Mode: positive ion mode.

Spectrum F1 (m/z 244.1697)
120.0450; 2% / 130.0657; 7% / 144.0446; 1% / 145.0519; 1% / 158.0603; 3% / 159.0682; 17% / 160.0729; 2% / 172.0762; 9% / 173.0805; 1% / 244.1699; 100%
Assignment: C16H21NO, seen as [M+H]+. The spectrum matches HHQ, CCCCCCCc1cc(=O)c2ccccc2[nH]1 (MSI level 2). tR 13.1 min.

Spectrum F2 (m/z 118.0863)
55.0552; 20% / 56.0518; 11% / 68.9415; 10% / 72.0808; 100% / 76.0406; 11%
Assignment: The ion is C5H12NO2+. (p = 1.00). tR 14.3 min.

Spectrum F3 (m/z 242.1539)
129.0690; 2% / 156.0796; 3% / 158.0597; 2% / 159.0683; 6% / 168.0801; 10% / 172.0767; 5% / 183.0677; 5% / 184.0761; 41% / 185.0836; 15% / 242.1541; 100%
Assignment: Precursor ion composition C16H20NO+; no structure assigned. tR 13.0 min.

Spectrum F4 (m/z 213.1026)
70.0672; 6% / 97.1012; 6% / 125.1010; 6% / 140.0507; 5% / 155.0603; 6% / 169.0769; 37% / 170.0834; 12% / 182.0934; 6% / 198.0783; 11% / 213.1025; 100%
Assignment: C13H13N2O+; most likely C13H12N2O as [M+H]+. No structure assigned. (p = 0.90). tR 13.5 min.
Chance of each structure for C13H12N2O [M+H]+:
  26% Harmine, COc1ccc2c(c1)[nH]c1c(C)nccc12
  10% 6-Methoxyharman, COc1ccc2[nH]c3c(C)nccc3c2c1
  64% something else

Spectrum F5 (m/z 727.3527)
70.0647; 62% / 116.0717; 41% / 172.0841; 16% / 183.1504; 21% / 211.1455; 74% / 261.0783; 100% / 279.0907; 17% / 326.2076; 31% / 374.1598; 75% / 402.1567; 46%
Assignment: Formula only (level 4): C39H44F2N8O4, [M+H]+. tR 13.8 min.

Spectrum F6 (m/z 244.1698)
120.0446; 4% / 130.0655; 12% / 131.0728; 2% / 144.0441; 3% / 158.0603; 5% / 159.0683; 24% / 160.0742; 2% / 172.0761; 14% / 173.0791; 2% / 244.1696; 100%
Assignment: Putatively HHQ (C16H21NO, [M+H]+): CCCCCCCc1cc(=O)c2ccccc2[nH]1. tR 13.1 min.

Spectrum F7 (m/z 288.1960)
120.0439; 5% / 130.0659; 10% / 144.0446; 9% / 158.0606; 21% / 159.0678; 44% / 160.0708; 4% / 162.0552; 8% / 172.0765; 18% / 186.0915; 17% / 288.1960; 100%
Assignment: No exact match. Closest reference: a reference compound, CCCCCCCCCc1c(C)c(O)c2ccccc2[n+]1[O-] ([M+H]+ 302.2115), shifted by -14.0157 (-CH2). Formula C18H25NO2, [M+H]+. Treat the relationship as a lead only. tR 15.0 min.

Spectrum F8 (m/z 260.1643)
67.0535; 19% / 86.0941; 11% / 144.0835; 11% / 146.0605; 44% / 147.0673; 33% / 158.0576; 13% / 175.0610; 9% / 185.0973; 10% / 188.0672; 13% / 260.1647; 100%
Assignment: C16H22NO2+; most likely C16H21NO2 as [M+H]+. No structure assigned. (p = 0.90). tR 13.4 min.
Chance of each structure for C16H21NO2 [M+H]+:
  36% 2-heptyl-3-hydroxy-4(1H)-Quinolone, CCCCCCCc1nc2ccccc2c(O)c1O
  64% something else

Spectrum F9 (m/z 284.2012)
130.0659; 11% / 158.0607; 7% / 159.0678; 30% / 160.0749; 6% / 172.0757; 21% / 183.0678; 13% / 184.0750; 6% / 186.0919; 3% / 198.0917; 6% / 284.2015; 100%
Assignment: C19H26NO+; most likely C19H25NO as [M+H]+. No structure assigned. (p = 0.97). tR 14.9 min.

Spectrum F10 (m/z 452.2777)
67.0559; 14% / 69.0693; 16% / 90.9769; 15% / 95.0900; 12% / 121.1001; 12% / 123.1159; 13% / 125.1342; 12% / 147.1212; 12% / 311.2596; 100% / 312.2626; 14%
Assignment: LPE 16:1, C21H42NO7P, [M+H]+; lysophosphatidylethanolamine by its class-specific fragments. tR 15.1 min.

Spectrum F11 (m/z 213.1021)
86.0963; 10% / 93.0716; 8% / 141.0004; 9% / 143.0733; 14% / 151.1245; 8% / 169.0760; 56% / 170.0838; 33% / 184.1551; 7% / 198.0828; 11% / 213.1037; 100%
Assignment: C13H13N2O+; most likely C13H12N2O as [M+H]+. No structure assigned. (p = 0.94). tR 13.9 min.
Chance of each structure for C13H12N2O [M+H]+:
  39% Harmine, COc1ccc2c(c1)[nH]c1c(C)nccc12
  9% 6-Methoxyharman, COc1ccc2[nH]c3c(C)nccc3c2c1
  4% 7-methoxy-1-methyl-2H-pyrido[3,4-b]indole, COc1ccc2c3cc[nH]c(C)c-3nc2c1
  48% something else

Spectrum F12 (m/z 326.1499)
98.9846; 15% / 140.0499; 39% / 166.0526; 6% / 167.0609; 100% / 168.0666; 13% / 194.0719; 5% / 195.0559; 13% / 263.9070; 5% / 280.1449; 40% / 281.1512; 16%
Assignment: C18H20N3O3+; most likely C18H19N3O3 as [M+H]+. No structure assigned. (p = 0.98). tR 14.5 min.
Chance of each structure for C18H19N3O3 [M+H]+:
  5% CC(C)CC(NC(=O)c1cc2c(cn1)[nH]c1ccccc12)C(=O)O
  5% CCC(C)C(NC(=O)c1cc2c(cn1)[nH]c1ccccc12)C(=O)O
  90% something else

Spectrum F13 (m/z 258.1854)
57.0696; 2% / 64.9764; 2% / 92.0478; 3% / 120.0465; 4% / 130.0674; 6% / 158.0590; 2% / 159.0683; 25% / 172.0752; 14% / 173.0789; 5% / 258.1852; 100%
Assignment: C17H24NO+; most likely C17H23NO as [M+H]+. No structure assigned. (p = 0.98). tR 13.8 min.
Chance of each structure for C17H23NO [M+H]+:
  21% 2-n-octyl-4-hydroxyquinoline, CCCCCCCCc1cc(=O)c2ccccc2[nH]1
  7% 2-(5-methylheptyl)-1H-quinolin-4-one, CCC(C)CCCCc1cc(=O)c2ccccc2[nH]1
  72% something else

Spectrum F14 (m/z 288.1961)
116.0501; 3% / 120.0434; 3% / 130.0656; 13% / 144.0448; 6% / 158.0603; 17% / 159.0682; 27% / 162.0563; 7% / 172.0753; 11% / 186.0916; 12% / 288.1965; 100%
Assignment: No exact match. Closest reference: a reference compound, CCCCCCCCCc1c(C)c(O)c2ccccc2[n+]1[O-] ([M+H]+ 302.2115), shifted by -14.0157 (-CH2). So [M+H]+ of C18H25NO2. Treat the relationship as a lead only. tR 15.0 min.

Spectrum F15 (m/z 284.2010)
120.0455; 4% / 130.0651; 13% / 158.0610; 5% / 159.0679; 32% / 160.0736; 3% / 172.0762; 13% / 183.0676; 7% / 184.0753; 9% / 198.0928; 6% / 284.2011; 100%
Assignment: C19H26NO+; most likely C19H25NO as [M+H]+. No structure assigned. (p = 0.97). tR 14.9 min.

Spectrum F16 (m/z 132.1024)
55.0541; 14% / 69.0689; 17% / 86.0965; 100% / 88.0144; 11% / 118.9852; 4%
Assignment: C6H14NO2+; most likely C6H13NO2 as [M+H]+. No structure assigned. (p = 0.97). tR 13.1 min.
Chance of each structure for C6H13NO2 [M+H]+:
  33% Leucine, CC(C)CC(N)C(=O)O
  4% Isoleucine, CCC(C)C(N)C(=O)O
  63% something else

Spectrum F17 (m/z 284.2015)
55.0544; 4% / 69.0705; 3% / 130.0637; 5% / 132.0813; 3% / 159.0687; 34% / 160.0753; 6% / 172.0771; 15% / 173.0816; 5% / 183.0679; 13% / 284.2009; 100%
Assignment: C19H26NO+; most likely C19H25NO as [M+H]+. No structure assigned. (p = 0.93). tR 14.8 min.

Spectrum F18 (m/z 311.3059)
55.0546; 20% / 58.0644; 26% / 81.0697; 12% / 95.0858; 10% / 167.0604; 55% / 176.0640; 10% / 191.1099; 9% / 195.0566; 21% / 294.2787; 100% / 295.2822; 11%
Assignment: The ion is C19H39N2O+. (p = 1.00). tR 14.5 min.

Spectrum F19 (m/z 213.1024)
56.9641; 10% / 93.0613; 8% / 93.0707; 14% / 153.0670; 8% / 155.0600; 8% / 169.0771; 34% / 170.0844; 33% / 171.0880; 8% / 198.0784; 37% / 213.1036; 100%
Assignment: C13H13N2O+; most likely C13H12N2O as [M+H]+. No structure assigned. (p = 0.92). tR 13.3 min.
Chance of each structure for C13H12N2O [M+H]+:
  39% Harmine, COc1ccc2c(c1)[nH]c1c(C)nccc12
  9% 6-Methoxyharman, COc1ccc2[nH]c3c(C)nccc3c2c1
  52% something else

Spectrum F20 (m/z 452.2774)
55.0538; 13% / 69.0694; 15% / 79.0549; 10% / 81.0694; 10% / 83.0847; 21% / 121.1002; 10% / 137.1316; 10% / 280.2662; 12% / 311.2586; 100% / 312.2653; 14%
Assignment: Fragments are those of a lysophosphatidylethanolamine. Mass fits LPE 16:1, C21H42NO7P, as [M+H]+. The chain is known only by its carbons and double bonds. tR 15.1 min.

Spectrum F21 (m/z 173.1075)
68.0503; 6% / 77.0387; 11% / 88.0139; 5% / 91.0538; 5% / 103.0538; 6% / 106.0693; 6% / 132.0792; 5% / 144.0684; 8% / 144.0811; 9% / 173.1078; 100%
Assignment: The ion is C11H13N2+. (p = 0.95). tR 13.8 min.

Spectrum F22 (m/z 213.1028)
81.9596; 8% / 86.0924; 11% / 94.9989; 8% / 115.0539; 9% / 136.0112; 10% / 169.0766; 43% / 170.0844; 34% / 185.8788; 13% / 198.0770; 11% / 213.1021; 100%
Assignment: C13H13N2O+; most likely C13H12N2O as [M+H]+. No structure assigned. (p = 0.90). tR 14.1 min.
Chance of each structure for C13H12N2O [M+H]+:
  39% Harmine, COc1ccc2c(c1)[nH]c1c(C)nccc12
  10% 6-Methoxyharman, COc1ccc2[nH]c3c(C)nccc3c2c1
  4% 7-methoxy-1-methyl-2H-pyrido[3,4-b]indole, COc1ccc2c3cc[nH]c(C)c-3nc2c1
  47% something else

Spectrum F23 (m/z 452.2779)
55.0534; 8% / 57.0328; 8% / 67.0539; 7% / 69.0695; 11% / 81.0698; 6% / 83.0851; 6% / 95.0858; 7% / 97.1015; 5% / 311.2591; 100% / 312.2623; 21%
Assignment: lysophosphatidylethanolamine; LPE 16:1; C21H42NO7P; [M+H]+. Double-bond position and branching are not determined. tR 15.1 min.

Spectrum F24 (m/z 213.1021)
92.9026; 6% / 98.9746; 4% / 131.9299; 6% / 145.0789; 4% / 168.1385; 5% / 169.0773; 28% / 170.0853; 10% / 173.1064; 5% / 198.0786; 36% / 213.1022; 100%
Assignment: C13H13N2O+; most likely C13H12N2O as [M+H]+. No structure assigned. (p = 0.92). tR 14.3 min.
Chance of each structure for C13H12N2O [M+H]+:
  32% Harmine, COc1ccc2c(c1)[nH]c1c(C)nccc12
  13% 6-Methoxyharman, COc1ccc2[nH]c3c(C)nccc3c2c1
  55% something else

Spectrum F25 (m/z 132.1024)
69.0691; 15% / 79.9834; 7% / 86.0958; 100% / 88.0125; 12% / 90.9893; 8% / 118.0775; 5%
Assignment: C6H14NO2+; most likely C6H13NO2 as [M+H]+. No structure assigned. (p = 0.97). tR 13.3 min.
Chance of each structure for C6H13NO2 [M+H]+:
  33% Leucine, CC(C)CC(N)C(=O)O
  4% Isoleucine, CCC(C)C(N)C(=O)O
  63% something else

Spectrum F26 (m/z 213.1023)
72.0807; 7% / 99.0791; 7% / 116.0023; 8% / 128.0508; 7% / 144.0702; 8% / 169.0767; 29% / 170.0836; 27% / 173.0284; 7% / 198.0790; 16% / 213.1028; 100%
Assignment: C13H13N2O+; most likely C13H12N2O as [M+H]+. No structure assigned. (p = 0.93). tR 12.8 min.
Chance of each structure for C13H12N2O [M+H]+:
  39% Harmine, COc1ccc2c(c1)[nH]c1c(C)nccc12
  9% 6-Methoxyharman, COc1ccc2[nH]c3c(C)nccc3c2c1
  5% 7-methoxy-1-methyl-2H-pyrido[3,4-b]indole, COc1ccc2c3cc[nH]c(C)c-3nc2c1
  47% something else

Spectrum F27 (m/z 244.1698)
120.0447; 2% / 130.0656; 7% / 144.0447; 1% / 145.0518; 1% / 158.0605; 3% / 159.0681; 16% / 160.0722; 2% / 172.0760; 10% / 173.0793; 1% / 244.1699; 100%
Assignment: Neutral formula C16H21NO ([M+H]+); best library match HHQ, SMILES CCCCCCCc1cc(=O)c2ccccc2[nH]1. tR 13.1 min.

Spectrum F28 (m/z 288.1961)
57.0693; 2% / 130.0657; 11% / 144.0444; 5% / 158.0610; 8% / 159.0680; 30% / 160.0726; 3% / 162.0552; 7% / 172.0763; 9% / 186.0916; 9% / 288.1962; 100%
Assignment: The ion is C18H26NO2+. (p = 1.00). tR 15.0 min.

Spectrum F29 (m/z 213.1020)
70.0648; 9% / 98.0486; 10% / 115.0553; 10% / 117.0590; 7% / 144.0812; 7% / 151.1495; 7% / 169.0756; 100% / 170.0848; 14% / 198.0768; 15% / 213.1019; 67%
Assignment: C13H13N2O+; most likely C13H12N2O as [M+H]+. No structure assigned. (p = 0.95). tR 14.4 min.
Chance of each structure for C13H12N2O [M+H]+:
  39% Harmine, COc1ccc2c(c1)[nH]c1c(C)nccc12
  13% 6-Methoxyharman, COc1ccc2[nH]c3c(C)nccc3c2c1
  6% 7-methoxy-1-methyl-5H-pyrido[4,3-b]indole, COc1ccc2c(c1)[nH]c1ccnc(C)c12
  42% something else

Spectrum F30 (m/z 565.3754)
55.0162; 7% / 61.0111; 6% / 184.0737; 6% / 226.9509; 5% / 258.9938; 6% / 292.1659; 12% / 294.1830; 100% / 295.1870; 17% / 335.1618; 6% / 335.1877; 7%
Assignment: The ion is C36H50N2NaO2+. (p = 0.98). tR 15.0 min.

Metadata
Organism or sample type: Pseudomonas aeruginosa
Mass spectrometer: timsTOF Pro
Preparation in this study: Cell pellets extracted in methanol with internal standards, dried, resuspended in 50% acetonitrile with 0.1% formic acid; reversed-phase C18 UHPLC on a Bruker timsTOF Pro, ESI positive.
Extract: methanol
Time: grown to OD600 about 2
Strain: isolate CH4591
Medium: LB medium
Material: bacterial cell pellet
Method: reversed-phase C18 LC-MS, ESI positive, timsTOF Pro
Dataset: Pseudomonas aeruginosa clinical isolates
